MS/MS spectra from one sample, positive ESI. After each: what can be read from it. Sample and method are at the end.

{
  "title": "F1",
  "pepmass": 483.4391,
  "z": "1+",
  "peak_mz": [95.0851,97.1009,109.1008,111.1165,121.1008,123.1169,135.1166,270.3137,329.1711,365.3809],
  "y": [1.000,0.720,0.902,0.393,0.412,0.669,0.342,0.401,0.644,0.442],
  "assignment": ["C7H11+","C7H13+","C8H13+","C8H15+","C9H13+","C9H15+","C10H15+","","",""]
}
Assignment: Ion formula C30H59O4+; adduct and structure open. It comes off at 2785 s.

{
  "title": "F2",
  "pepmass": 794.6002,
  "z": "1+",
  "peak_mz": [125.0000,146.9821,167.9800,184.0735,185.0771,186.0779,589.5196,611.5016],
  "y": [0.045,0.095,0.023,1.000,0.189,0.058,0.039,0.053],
  "assignment": ["C2H6O4P+","","","C5H15NO4P+","","","",""]
}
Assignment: Likely formula C46H84NO7P ([M+H]+, ion C46H85NO7P+). Likely class: Glycerophospholipids. It comes off at 3274 s.

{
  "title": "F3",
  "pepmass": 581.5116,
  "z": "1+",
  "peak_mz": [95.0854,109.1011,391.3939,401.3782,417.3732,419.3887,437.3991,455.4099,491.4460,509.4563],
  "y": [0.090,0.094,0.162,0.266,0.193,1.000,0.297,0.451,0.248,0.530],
  "assignment": ["C7H11+","C8H13+","C27H51O+","","","C28H51O2+","C28H53O3+","C28H55O4+","C32H59O3+ (loss of C4H10O2)","C32H61O4+ (loss of C4H8O)"]
}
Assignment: Tentative composition C36H69O5+. It comes off at 3067 s.

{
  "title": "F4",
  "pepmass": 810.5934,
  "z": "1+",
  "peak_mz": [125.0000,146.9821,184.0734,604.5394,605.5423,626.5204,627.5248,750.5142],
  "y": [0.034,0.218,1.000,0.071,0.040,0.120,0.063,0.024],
  "assignment": ["","","C5H15NO4P+","","","","",""]
}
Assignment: Likely formula C46H84NO8P ([M+H]+, ion C46H85NO8P+). Likely class: Glycerophospholipids. It comes off at 3357 s.

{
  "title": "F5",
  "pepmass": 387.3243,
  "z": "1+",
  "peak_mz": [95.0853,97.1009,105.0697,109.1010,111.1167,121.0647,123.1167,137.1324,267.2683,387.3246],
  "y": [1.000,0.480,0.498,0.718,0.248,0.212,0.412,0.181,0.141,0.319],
  "assignment": ["C7H11+","C7H13+","C8H9+","C8H13+","C8H15+","C8H9O+","C9H15+","C10H17+","C18H35O+","precursor"]
}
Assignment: Ion formula C26H43O2+; adduct and structure open. It comes off at 2628 s.
Chance of each structure for C26H42O2 [M+H]+: 2-phenylethenyl octadecanoate, CCCCCCCCCCCCCCCCCC(=O)OC=Cc1ccccc1: 39%; 1-Phenyl-1,3-eicosanedione, CCCCCCCCCCCCCCCCCC(=O)CC(=O)c1ccccc1: 13%; (4-ethenylphenyl) octadecanoate, C=Cc1ccc(OC(=O)CCCCCCCCCCCCCCCCC)cc1: 7%; not listed: 41%

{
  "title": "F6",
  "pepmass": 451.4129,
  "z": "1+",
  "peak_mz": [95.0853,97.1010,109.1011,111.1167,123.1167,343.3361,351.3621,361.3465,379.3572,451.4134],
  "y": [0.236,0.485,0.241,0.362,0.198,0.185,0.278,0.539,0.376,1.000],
  "assignment": ["C7H11+","C7H13+","C8H13+","C8H15+","C9H15+","","C24H47O+","C25H45O+ (loss of C4H10O2)","C25H47O2+ (loss of C4H8O)","precursor"]
}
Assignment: Ion formula C29H55O3+; adduct and structure open. It comes off at 2430 s.

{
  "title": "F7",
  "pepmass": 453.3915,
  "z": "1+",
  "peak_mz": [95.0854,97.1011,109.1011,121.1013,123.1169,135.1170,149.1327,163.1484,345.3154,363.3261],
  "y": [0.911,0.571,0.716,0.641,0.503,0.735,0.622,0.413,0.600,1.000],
  "assignment": ["C7H11+","C7H13+","C8H13+","C9H13+","C9H15+","C10H15+","C11H17+","C12H19+","","C24H43O2+ (loss of C4H10O2)"]
}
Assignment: Ion formula C28H53O4+; adduct and structure open. It comes off at 3247 s.

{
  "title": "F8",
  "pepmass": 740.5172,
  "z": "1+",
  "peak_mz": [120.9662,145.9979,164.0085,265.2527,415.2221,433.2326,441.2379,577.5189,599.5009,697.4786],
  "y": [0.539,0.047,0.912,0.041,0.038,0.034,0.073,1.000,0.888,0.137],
  "assignment": ["","C2H6NNaO3P+","C2H8NNaO4P+","C18H33O+","","","C21H39NaO6P+","","C37H68NaO4+","C37H71NaO8P+ (loss of C2H5N)"]
}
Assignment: Likely formula C39H76NO8P ([M+Na]+, ion C39H76NNaO8P+). Likely class: Glycerophospholipids. It comes off at 3365 s.

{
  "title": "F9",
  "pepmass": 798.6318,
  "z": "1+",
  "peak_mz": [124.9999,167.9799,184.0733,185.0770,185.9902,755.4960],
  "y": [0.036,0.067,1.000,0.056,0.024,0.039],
  "assignment": ["","","C5H15NO4P+","","",""]
}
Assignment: Lipid: PC O-38:3 (C46H88NO7P, [M+H]+). It comes off at 3552 s.

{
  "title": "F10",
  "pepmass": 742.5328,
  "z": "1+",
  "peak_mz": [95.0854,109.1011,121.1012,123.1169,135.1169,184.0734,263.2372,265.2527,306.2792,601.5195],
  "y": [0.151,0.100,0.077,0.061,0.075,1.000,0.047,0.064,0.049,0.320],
  "assignment": ["C7H11+","C8H13+","C9H13+","C9H15+","C10H15+","C5H15NO4P+","C18H31O+","C18H33O+","C20H36NO+","C39H69O4+"]
}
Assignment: Ion formula C41H77NO8P+; adduct and structure open. It comes off at 3241 s.

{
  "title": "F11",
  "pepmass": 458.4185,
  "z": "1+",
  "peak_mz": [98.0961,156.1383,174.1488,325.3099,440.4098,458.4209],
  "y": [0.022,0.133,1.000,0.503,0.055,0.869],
  "assignment": ["","C9H18NO+","C9H20NO2+","C21H41O2+","C27H54NO3+ (loss of H2O)","precursor"]
}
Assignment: Ion formula C27H56NO4+; adduct and structure open. It comes off at 2631 s.

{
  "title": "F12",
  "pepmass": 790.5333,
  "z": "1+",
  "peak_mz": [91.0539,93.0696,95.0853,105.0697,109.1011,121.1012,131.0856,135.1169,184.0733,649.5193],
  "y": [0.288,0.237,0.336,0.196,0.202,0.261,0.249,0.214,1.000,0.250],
  "assignment": ["C7H7+","C7H9+","C7H11+","C8H9+","C8H13+","C9H13+","C10H11+","C10H15+","C5H15NO4P+","C43H69O4+"]
}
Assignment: Ion formula C45H77NO8P+; adduct and structure open. Likely class: Glycerophospholipids. It comes off at 3190 s.

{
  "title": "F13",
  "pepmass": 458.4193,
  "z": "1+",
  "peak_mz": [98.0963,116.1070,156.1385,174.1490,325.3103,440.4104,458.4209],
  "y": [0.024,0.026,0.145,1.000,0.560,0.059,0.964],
  "assignment": ["","","C9H18NO+","C9H20NO2+","C21H41O2+","C27H54NO3+ (loss of H2O)","precursor"]
}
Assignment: Likely formula C27H55NO4 ([M+H]+, ion C27H56NO4+). It comes off at 2492 s.
Chance of each structure for C27H55NO4 [M+H]+: CCCCCCCCCCCCCCCCCC(=O)OC(C)CN(CC(C)O)CC(C)O (in silico): 10%; not listed: 90%

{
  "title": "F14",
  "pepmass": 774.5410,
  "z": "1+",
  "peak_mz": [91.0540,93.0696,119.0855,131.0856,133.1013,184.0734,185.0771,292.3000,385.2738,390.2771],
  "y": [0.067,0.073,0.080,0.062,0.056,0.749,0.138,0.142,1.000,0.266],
  "assignment": ["C7H7+","C7H9+","C9H11+","C10H11+","C10H13+","C5H15NO4P+","","C20H38N+","C25H37O3+","C20H41NO4P+"]
}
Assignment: Ion formula C45H77NO7P+; adduct and structure open. Likely class: Glycerophospholipids. It comes off at 3286 s.

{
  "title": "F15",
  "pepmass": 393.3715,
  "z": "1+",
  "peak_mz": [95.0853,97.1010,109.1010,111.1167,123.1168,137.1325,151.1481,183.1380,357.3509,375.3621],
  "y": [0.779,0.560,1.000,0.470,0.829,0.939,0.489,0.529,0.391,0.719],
  "assignment": ["C7H11+","C7H13+","C8H13+","C8H15+","C9H15+","C10H17+","C11H19+","C11H19O2+","C26H45+ (loss of 2 H2O)","C26H47O+ (loss of H2O)"]
}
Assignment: Tentative composition C26H49O2+. It comes off at 2696 s.

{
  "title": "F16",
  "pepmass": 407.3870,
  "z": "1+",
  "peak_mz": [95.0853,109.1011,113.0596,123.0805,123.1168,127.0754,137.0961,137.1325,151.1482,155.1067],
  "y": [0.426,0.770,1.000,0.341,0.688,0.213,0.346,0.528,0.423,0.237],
  "assignment": ["C7H11+","C8H13+","C6H9O2+","C8H11O+","C9H15+","C7H11O2+","C9H13O+","C10H17+","C11H19+","C9H15O2+"]
}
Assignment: Ion formula C27H51O2+; adduct and structure open. It comes off at 2814 s.

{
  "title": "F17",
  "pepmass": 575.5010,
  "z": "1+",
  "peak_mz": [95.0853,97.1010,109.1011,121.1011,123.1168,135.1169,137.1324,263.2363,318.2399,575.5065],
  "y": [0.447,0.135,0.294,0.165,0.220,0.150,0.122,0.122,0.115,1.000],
  "assignment": ["C7H11+","C7H13+","C8H13+","C9H13+","C9H15+","C10H15+","C10H17+","C18H31O+","","precursor"]
}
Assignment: Likely formula C37H68O5 ([M+H-H2O]+, ion C37H67O4+). Likely class: Glycerolipids. It comes off at 2701 s.

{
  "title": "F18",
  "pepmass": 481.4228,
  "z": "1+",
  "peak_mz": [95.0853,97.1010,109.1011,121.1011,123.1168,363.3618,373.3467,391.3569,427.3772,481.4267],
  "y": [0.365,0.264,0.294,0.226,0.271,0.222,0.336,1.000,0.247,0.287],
  "assignment": ["C7H11+","C7H13+","C8H13+","C9H13+","C9H15+","C25H47O+","","C26H47O2+ (loss of C4H10O2)","C26H51O4+ (loss of C4H6)","precursor"]
}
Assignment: Ion formula C30H57O4+; adduct and structure open. It comes off at 2728 s.

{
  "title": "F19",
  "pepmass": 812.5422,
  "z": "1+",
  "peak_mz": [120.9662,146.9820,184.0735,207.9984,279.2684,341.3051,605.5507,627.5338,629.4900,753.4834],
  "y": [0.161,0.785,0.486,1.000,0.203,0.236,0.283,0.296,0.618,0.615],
  "assignment": ["","","C5H15NO4P+","","C19H35O+","C21H41O3+","C39H73O4+","C41H71O4+","C36H70O6P+",""]
}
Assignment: Lipid PS 38:4 (C44H78NO10P, [M+H]+); chains and positions are not fixed. It comes off at 3222 s.

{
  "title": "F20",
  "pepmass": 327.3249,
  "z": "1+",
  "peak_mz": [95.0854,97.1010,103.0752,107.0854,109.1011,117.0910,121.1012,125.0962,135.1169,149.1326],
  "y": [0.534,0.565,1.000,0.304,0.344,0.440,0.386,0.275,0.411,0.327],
  "assignment": ["C7H11+","C7H13+","C5H11O2+","C8H11+","C8H13+","C6H13O2+","C9H13+","C8H13O+","C10H15+","C11H17+"]
}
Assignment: Ion formula C21H43O2+; adduct and structure open. Likely class: Fatty Acyls. It comes off at 3117 s.

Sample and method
Sample origin: Homo sapiens
Mass spectrometer: LTQ Orbitrap Velos
Study design: Human Calu-3 2B4 lung cells were mock-treated or infected with MERS-CoV variants (icMERS, RFP-reporter, and deletion mutants delta16, delta35, delta4b) and sampled over a time course. Lipid extracts were analysed to study the host lipidome response to infection.
Time: 18 hours
Treatment: MERS-CoV expressing RFP infection
Method: lipidomics, positive mode
Material: Calu-3 2B4 cells
Study: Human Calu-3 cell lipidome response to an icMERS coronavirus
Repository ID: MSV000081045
